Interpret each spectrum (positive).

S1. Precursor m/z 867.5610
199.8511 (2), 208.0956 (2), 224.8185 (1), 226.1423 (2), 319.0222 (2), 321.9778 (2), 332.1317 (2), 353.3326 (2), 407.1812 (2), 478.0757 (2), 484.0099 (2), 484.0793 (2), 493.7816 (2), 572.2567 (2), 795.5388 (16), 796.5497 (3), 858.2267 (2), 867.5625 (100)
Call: Unknown. RT = 18.7 min

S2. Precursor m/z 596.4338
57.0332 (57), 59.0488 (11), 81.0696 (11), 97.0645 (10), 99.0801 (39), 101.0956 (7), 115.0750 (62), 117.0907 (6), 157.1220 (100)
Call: C30H62NO10+; most likely C30H58O10 as [M+NH4]+. No structure assigned. Confidence 0.97. RT = 18.7 min.
Ranked candidates for C30H58O10 [M+NH4]+: C=CCOCC(C)OCC(C)OCC(C)OCC(C)OCC(C)OCC(C)OCC(C)OCC(C)OCC1CO1 (in silico) (0.18); other (0.82)
Peaks: 57.0332 C3H5O+; 59.0488 C3H7O+; 81.0696 C6H9+; 97.0645 C6H9O+; 99.0801 C6H11O+; 101.0956 C6H13O+; 115.0750 C6H11O2+; 117.0907 C6H13O2+; 157.1220 C9H17O2+

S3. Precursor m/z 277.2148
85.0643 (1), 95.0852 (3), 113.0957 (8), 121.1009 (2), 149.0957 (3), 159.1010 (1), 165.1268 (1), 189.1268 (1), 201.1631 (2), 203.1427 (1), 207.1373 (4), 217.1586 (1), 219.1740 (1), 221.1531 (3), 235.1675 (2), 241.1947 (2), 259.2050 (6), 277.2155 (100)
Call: The ion is C18H29O2+. Confidence 1.00. RT = 18.7 min.
Peaks: 85.0643 C5H9O+; 95.0852 C7H11+; 113.0957 C7H13O+; 121.1009 C9H13+; 149.0957 C10H13O+; 165.1268 C11H17O+; 189.1268 C13H17O+; 201.1631 C15H21+; 203.1427 C14H19O+; 207.1373 C13H19O2+; 217.1586 C15H21O+; 219.1740 C15H23O+; 221.1531 C14H21O2+; 241.1947 C18H25+; 259.2050 C18H27O+; 277.2155 C18H29O2+ precursor

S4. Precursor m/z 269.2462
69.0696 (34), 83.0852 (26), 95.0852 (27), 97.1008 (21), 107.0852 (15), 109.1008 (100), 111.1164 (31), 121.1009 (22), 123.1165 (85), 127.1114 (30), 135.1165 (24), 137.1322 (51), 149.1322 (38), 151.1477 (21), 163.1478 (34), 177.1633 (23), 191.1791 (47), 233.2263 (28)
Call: C17H33O2+; most likely C17H32O2 as [M+H]+. No structure assigned. Confidence 0.81. RT = 18.8 min.
Ranked candidates for C17H32O2 [M+H]+: CC(O)CC1C(C)(O)CCC2C(C)(C)CCCC21C (0.12); CC1CC(C)(C)C2CCC(C)(O)C(CCO)C2(C)C1 (0.03); other (0.85)
Peaks: 69.0696 C5H9+; 83.0852 C6H11+; 95.0852 C7H11+; 97.1008 C7H13+; 107.0852 C8H11+; 109.1008 C8H13+; 111.1164 C8H15+; 121.1009 C9H13+; 123.1165 C9H15+; 127.1114 C8H15O+; 135.1165 C10H15+; 137.1322 C10H17+; 151.1477 C11H19+; 191.1791 C14H23+; 233.2263 C17H29+

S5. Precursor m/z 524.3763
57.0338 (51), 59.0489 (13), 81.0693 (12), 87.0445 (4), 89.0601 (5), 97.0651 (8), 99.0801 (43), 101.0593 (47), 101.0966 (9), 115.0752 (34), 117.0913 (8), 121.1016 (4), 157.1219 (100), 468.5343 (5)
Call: C26H54NO9+; most likely C26H50O9 as [M+NH4]+. No structure assigned. Confidence 0.95. RT = 18.8 min.
Ranked candidates for C26H50O9 [M+NH4]+: C=CCOCC(C)OCC(C)OCC(C)OCC(C)OCC(C)OCC(C)OCC(C)OC(C)=O (0.11); other (0.89)
Peaks: 57.0338 C3H5O+; 59.0489 C3H7O+; 81.0693 C6H9+; 87.0445 C4H7O2+; 89.0601 C4H9O2+; 97.0651 C6H9O+; 99.0801 C6H11O+; 101.0593 C5H9O2+; 101.0966 C6H13O+; 115.0752 C6H11O2+; 117.0913 C6H13O2+; 121.1016 C9H13+; 157.1219 C9H17O2+

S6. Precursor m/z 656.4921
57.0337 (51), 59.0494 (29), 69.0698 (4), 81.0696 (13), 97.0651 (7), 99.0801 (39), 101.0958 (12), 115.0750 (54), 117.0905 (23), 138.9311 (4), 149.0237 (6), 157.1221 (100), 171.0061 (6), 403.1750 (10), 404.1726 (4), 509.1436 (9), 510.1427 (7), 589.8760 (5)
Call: C33H70NO11+; most likely C33H66O11 as [M+NH4]+. No structure assigned. Likely class: Organooxygen compounds. Confidence 0.92. RT = 18.8 min.
Ranked candidates for C33H66O11 [M+NH4]+: C=CCOCC(C)OCC(C)OCC(C)OCC(C)OCC(C)OCC(C)OCC(C)OCC(C)OCC(C)OCC(C)O (in silico) (0.10); C=CCOC(C)COC(C)COC(C)COC(C)COC(C)COC(C)COC(C)COC(C)COC(C)COC(C)CO (in silico) (0.08); CCC(C)(C)C(=O)OCC(C)OCC(C)OCC(C)OCC(C)OCC(C)OCC(C)OCC(C)OCC(C)OCC(C)O (0.03); C=CCOCCCOCCCOCCCOCCCOCCCOCCCOCCCOCCCOCCCOCC(C)O (0.03); other (0.76)
Peaks: 57.0337 C3H5O+; 59.0494 C3H7O+; 69.0698 C5H9+; 81.0696 C6H9+; 97.0651 C6H9O+; 99.0801 C6H11O+; 101.0958 C6H13O+; 115.0750 C6H11O2+; 117.0905 C6H13O2+; 149.0237 C8H5O3+; 157.1221 C9H17O2+

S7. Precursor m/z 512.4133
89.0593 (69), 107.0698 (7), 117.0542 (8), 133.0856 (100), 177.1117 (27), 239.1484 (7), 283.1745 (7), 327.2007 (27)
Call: C26H58NO8+; most likely C26H54O8 as [M+NH4]+. No structure assigned. Confidence 0.95. RT = 18.9 min.
Ranked candidates for C26H54O8 [M+NH4]+: Dodecylheptaglycol, CCCCCCCCCCCCOCCOCCOCCOCCOCCOCCOCCO (0.30); CCCCCCCCCCC(C)OCCOCCOCCOCCOCCOCCOCCO (in silico) (0.05); other (0.65)
Peaks: 89.0593 C4H9O2+; 107.0698 C4H11O3+; 117.0542 C5H9O3+; 133.0856 C6H13O3+; 177.1117 C8H17O4+; 239.1484 C10H23O6+; 283.1745 C12H27O7+; 327.2007 C14H31O8+

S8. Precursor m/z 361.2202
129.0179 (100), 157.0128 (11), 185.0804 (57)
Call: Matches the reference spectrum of Tributyl citrate. Formula C18H32O7, ion [M+H]+, structure CCCCOC(=O)CC(O)(CC(=O)OCCCC)C(=O)OCCCC. RT = 18.9 min.
Peaks: 129.0179 C5H5O4+; 157.0128 C6H5O5+; 185.0804 C9H13O4+

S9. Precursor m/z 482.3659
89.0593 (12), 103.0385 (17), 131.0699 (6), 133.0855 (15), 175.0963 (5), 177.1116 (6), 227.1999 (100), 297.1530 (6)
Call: C24H52NO8+; most likely C24H48O8 as [M+NH4]+. No structure assigned. Confidence 0.99. RT = 19.0 min.
Ranked candidates for C24H48O8 [M+NH4]+: CCCCCCCCCCCC(=O)OCCOCCOCCOCCOCCOCCO (0.12); CCCCCCCCCCCCOC(=O)COCCOCCOCCOCCOCCO (in silico) (0.03); other (0.85)
Peaks: 89.0593 C4H9O2+; 103.0385 C4H7O3+; 131.0699 C6H11O3+; 133.0855 C6H13O3+; 175.0963 C8H15O4+; 177.1116 C8H17O4+; 227.1999 C14H27O2+; 297.1530 C12H25O8+

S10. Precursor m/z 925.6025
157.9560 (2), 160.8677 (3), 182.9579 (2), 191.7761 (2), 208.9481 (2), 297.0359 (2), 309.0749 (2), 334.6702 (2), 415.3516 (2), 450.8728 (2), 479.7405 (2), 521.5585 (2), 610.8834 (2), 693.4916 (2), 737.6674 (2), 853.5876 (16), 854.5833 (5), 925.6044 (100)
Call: Not annotated. RT = 19.0 min

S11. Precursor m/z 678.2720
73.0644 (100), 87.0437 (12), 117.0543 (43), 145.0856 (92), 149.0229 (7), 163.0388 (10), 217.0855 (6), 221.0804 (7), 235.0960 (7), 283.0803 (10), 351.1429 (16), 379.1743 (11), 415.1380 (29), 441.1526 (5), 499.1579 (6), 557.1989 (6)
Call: C33H44NO14+; most likely C33H40O14 as [M+NH4]+. No structure assigned. Confidence 0.93. RT = 19.0 min.
Peaks: 73.0644 C4H9O+; 87.0437 C4H7O2+; 117.0543 C5H9O3+; 145.0856 C7H13O3+; 149.0229 C8H5O3+; 163.0388 C9H7O3+; 217.0855 C13H13O3+; 221.0804 C12H13O4+; 235.0960 C13H15O4+; 283.0803 C13H15O7+; 351.1429 C18H23O7+; 379.1743 C20H27O7+; 415.1380 C22H23O8+; 441.1526 C24H25O8+; 499.1579 C26H27O10+; 557.1989 C29H33O11+

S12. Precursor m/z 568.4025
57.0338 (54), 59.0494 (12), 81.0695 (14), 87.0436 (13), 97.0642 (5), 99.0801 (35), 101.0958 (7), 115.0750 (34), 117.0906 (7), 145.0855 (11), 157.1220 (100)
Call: C28H58NO10+; most likely C28H54O10 as [M+NH4]+. No structure assigned. Confidence 0.96. RT = 19.1 min.
Peaks: 57.0338 C3H5O+; 59.0494 C3H7O+; 81.0695 C6H9+; 87.0436 C4H7O2+; 97.0642 C6H9O+; 99.0801 C6H11O+; 101.0958 C6H13O+; 115.0750 C6H11O2+; 117.0906 C6H13O2+; 145.0855 C7H13O3+; 157.1220 C9H17O2+

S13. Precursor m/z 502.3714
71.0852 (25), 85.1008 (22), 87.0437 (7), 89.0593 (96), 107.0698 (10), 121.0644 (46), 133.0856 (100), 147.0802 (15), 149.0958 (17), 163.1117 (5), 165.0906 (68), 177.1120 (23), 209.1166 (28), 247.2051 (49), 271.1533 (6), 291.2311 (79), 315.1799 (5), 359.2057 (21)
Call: The ion is C27H52NO7+. Confidence 1.00. RT = 19.3 min.
Peaks: 71.0852 C5H11+; 85.1008 C6H13+; 87.0437 C4H7O2+; 107.0698 C4H11O3+; 121.0644 C8H9O+; 147.0802 C10H11O+; 149.0958 C10H13O+; 163.1117 C11H15O+; 165.0906 C10H13O2+; 209.1166 C12H17O3+; 247.2051 C17H27O+; 271.1533 C14H23O5+; 315.1799 C16H27O6+; 359.2057 C18H31O7+

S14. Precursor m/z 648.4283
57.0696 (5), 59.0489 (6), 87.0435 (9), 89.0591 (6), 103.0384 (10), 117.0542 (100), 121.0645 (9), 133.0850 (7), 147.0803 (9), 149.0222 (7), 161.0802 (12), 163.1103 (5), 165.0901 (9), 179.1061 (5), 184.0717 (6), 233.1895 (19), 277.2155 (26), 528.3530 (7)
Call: C33H62NO11+; most likely C33H58O11 as [M+NH4]+. No structure assigned. Confidence 0.96. RT = 19.4 min.
Ranked candidates for C33H58O11 [M+NH4]+: COC(=O)COCCOCCOCCOCCOCCOCCOCCOCCOc1ccc(C(C)(C)CC(C)(C)C)cc1 (in silico) (0.19); CCCCCCCCc1ccc(OCCOCCOCCOCCOCCOCCOCCOCCOCC(=O)OC)cc1 (0.04); other (0.77)
Peaks: 57.0696 C4H9+; 59.0489 C3H7O+; 87.0435 C4H7O2+; 89.0591 C4H9O2+; 103.0384 C4H7O3+; 117.0542 C5H9O3+; 121.0645 C8H9O+; 133.0850 C6H13O3+; 147.0803 C10H11O+; 149.0222 C8H5O3+; 161.0802 C7H13O4+; 163.1103 C11H15O+; 165.0901 C10H13O2+; 179.1061 C11H15O2+; 233.1895 C16H25O+; 277.2155 C18H29O2+; 528.3530 C28H50NO8+

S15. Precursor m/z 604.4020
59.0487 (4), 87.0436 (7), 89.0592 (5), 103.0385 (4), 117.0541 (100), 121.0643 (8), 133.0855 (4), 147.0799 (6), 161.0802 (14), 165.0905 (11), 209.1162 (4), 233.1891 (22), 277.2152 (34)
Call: C31H58NO10+; most likely C31H54O10 as [M+NH4]+. No structure assigned. Confidence 1.00. RT = 19.4 min.
Ranked candidates for C31H54O10 [M+NH4]+: COC(=O)COCCOCCOCCOCCOCCOCCOCCOc1ccc(C(C)(C)CC(C)(C)C)cc1 (in silico) (0.17); CCCCCCCCc1ccc(OCCOCCOCCOCCOCCOCCOCCOCC(=O)OC)cc1 (0.10); other (0.73)
Peaks: 59.0487 C3H7O+; 87.0436 C4H7O2+; 89.0592 C4H9O2+; 103.0385 C4H7O3+; 117.0541 C5H9O3+; 121.0643 C8H9O+; 133.0855 C6H13O3+; 147.0799 C10H11O+; 161.0802 C7H13O4+; 165.0905 C10H13O2+; 209.1162 C12H17O3+; 233.1891 C16H25O+; 277.2152 C18H29O2+

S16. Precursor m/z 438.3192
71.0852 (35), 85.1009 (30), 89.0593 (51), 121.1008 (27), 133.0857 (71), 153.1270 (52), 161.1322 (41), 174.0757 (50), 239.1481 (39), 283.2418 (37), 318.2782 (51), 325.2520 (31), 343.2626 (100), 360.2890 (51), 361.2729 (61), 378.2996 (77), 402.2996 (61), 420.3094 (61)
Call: The ion is C25H44NO5+. Confidence 0.99. RT = 19.5 min.
Peaks: 71.0852 C5H11+; 85.1009 C6H13+; 121.1008 C9H13+; 153.1270 C10H17O+; 161.1322 C12H17+; 174.0757 C7H12NO4+; 318.2782 C21H36NO+; 325.2520 C23H33O+; 343.2626 C23H35O2+; 360.2890 C23H38NO2+; 361.2729 C23H37O3+; 378.2996 C23H40NO3+; 402.2996 C25H40NO3+; 420.3094 C25H42NO4+

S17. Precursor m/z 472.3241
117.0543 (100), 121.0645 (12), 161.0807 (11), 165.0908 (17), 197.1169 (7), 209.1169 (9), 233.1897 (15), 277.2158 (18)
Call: C25H46NO7+; most likely C25H42O7 as [M+NH4]+. No structure assigned. Confidence 0.99. RT = 19.5 min.
Ranked candidates for C25H42O7 [M+NH4]+: COC(=O)COCCOCCOCCOCCOc1ccc(C(C)(C)CC(C)(C)C)cc1 (in silico) (0.21); CCCCCCCCc1ccc(OCCOCCOCCOCCOCC(=O)OC)cc1 (0.04); other (0.75)
Peaks: 117.0543 C5H9O3+; 121.0645 C8H9O+; 161.0807 C7H13O4+; 165.0908 C10H13O2+; 197.1169 C11H17O3+; 209.1169 C12H17O3+; 233.1897 C16H25O+; 277.2158 C18H29O2+

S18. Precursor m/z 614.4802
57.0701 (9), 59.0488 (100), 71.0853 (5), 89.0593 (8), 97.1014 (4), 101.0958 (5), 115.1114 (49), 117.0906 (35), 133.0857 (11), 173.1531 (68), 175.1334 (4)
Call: C31H68NO10+; most likely C31H64O10 as [M+NH4]+. No structure assigned. Likely class: Organooxygen compounds. Confidence 0.93. RT = 19.5 min.
Ranked candidates for C31H64O10 [M+NH4]+: CCCCOCC(C)OCC(C)OCC(C)OCC(C)OCC(C)OCC(C)OCC(C)OCC(C)OCC(C)O (0.46); CCCCOC(C)COC(C)COC(C)COC(C)COC(C)COC(C)COC(C)COC(C)COC(C)CO (0.09); other (0.45)
Peaks: 57.0701 C4H9+; 59.0488 C3H7O+; 71.0853 C5H11+; 89.0593 C4H9O2+; 97.1014 C7H13+; 101.0958 C6H13O+; 115.1114 C7H15O+; 117.0906 C6H13O2+; 133.0857 C6H13O3+; 173.1531 C10H21O2+

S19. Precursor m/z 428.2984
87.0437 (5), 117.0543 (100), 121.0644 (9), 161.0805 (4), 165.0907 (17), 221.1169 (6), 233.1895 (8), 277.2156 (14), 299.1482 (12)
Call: The ion is C23H42NO6+. Likely class: Benzene and substituted derivatives. Confidence 1.00. RT = 19.6 min.
Peaks: 87.0437 C4H7O2+; 117.0543 C5H9O3+; 121.0644 C8H9O+; 161.0805 C7H13O4+; 165.0907 C10H13O2+; 221.1169 C13H17O3+; 233.1895 C16H25O+; 277.2156 C18H29O2+; 299.1482 C15H23O6+

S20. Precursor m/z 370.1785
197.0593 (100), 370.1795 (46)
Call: Precursor ion composition C25H24NO2+; no structure assigned. RT = 19.6 min.
Peaks: 197.0593 C13H9O2+; 370.1795 C25H24NO2+ precursor

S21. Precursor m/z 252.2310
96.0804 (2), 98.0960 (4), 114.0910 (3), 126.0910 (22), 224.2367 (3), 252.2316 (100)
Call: The ion is C16H30NO+. Confidence 0.98. RT = 19.7 min.
Ranked candidates: CCCCCC=CCCCNCCCCCC(=O)O as [M+H-H2O]+ (in silico) (0.06); 1-[(E)-dec-1-enyl]azepan-2-one, CCCCCCCCC=CN1CCCCCC1=O as [M+H]+ (0.05); other (0.89)
Peaks: 96.0804 C6H10N+; 98.0960 C6H12N+; 114.0910 C6H12NO+; 126.0910 C7H12NO+; 224.2367 C15H30N+; 252.2316 C16H30NO+ precursor

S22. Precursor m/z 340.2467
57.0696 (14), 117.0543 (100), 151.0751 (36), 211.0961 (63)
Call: The ion is C19H34NO4+. Confidence 1.00. RT = 19.7 min.
Peaks: 57.0696 C4H9+; 117.0543 C5H9O3+; 151.0751 C9H11O2+; 211.0961 C11H15O4+

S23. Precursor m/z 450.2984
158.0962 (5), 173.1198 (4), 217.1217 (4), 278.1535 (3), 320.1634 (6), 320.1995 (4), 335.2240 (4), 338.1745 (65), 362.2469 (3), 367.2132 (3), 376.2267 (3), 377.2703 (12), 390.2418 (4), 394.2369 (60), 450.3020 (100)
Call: No annotation. RT = 19.8 min

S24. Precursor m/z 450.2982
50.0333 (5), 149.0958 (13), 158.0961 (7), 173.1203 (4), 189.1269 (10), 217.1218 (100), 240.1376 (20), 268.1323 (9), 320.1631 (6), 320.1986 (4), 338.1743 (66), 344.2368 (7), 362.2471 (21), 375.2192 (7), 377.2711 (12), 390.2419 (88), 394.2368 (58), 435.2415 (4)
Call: C29H40NO3+; most likely C29H39NO3 as [M+H]+. No structure assigned. Confidence 0.92. RT = 19.8 min.
Peaks: 149.0958 C10H13O+; 158.0961 C11H12N+; 189.1269 C13H17O+; 217.1218 C14H17O2+; 240.1376 C16H18NO+; 268.1323 C17H18NO2+; 320.1631 C21H22NO2+; 338.1743 C21H24NO3+; 344.2368 C25H30N+; 362.2471 C25H32NO+; 377.2711 C26H35NO+•; 390.2419 C26H32NO2+; 394.2368 C25H32NO3+

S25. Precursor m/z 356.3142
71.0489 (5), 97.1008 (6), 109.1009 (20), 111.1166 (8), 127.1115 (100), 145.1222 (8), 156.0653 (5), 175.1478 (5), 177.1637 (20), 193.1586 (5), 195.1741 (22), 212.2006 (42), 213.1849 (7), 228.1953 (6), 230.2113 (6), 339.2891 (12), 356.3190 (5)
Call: The ion is C21H42NO3+. Confidence 0.94. RT = 19.9 min.
Peaks: 71.0489 C4H7O+; 97.1008 C7H13+; 109.1009 C8H13+; 111.1166 C8H15+; 127.1115 C8H15O+; 145.1222 C8H17O2+; 175.1478 C13H19+; 177.1637 C13H21+; 193.1586 C13H21O+; 195.1741 C13H23O+; 212.2006 C13H26NO+; 213.1849 C13H25O2+; 228.1953 C13H26NO2+; 230.2113 C13H28NO2+; 339.2891 C21H39O3+; 356.3190 C21H42NO3+ precursor

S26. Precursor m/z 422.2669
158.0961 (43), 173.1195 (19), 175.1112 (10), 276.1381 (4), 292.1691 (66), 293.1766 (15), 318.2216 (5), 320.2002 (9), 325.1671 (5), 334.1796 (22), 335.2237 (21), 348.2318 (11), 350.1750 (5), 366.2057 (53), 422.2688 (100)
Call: C27H36NO3+; most likely C27H35NO3 as [M+H]+. No structure assigned. Confidence 0.70. RT = 19.9 min.
Peaks: 158.0961 C11H12N+; 173.1195 C12H15N+•; 175.1112 C12H15O+; 276.1381 C19H18NO+; 292.1691 C20H22NO+; 293.1766 C20H23NO+•; 318.2216 C23H28N+; 320.2002 C22H26NO+; 334.1796 C22H24NO2+; 335.2237 C23H29NO+•; 348.2318 C24H30NO+; 350.1750 C22H24NO3+; 366.2057 C23H28NO3+; 422.2688 C27H36NO3+ precursor

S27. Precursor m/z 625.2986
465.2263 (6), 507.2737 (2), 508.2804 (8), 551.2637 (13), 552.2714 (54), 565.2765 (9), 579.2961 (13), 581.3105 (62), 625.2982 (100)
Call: The ion is C36H41N4O6+. Confidence 0.96. RT = 19.9 min.
Ranked candidates for C36H40N4O6 [M+H]+: C=Cc1c(C)c2cc3nc(c(CC(=O)OC)c4nc(cc5[nH]c(cc1[nH]2)c(C)c5CC)C(C)=C4C(=O)O)C(CCC(=O)OC)C3C (0.40); C=Cc1c2[nH]c(c1C)C=c1[nH]c(c(C)c1CC(=O)O)=Cc1[nH]c(c(CCC(=O)OC)c1C)C=c1[nH]c(c(C)c1CCC(=O)OC)=C2 (in silico) (0.03); other (0.57)
Peaks: 551.2637 C33H35N4O4+; 579.2961 C35H39N4O4+; 581.3105 C35H41N4O4+; 625.2982 C36H41N4O6+ precursor

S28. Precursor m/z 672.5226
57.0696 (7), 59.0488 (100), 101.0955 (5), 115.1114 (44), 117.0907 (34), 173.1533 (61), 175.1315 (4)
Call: C34H74NO11+; most likely C34H70O11 as [M+NH4]+. No structure assigned. Confidence 0.96. RT = 20.0 min.
Ranked candidates for C34H70O11 [M+NH4]+: CCCCOC(C)COC(C)COC(C)COC(C)COC(C)COC(C)COC(C)COC(C)COC(C)COC(C)CO (0.20); CCCCOCC(C)OCC(C)OCC(C)OCC(C)OCC(C)OCC(C)OCC(C)OCC(C)OCC(C)OCC(C)O (in silico) (0.18); other (0.62)
Peaks: 57.0696 C4H9+; 59.0488 C3H7O+; 101.0955 C6H13O+; 115.1114 C7H15O+; 117.0907 C6H13O2+; 173.1533 C10H21O2+; 175.1315 C9H19O3+

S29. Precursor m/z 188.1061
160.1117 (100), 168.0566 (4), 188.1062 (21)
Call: The ion is C12H14NO+. Confidence 0.99. RT = 20.0 min.
Peaks: 160.1117 C11H14N+; 188.1062 C12H14NO+ precursor

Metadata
Source given for the study: environmental samples
Mass spectrometer: LTQ Orbitrap Elite
Extract: solid phase extraction, PPL 200 mg
Material: bulk seawater dissolved organic matter
Study: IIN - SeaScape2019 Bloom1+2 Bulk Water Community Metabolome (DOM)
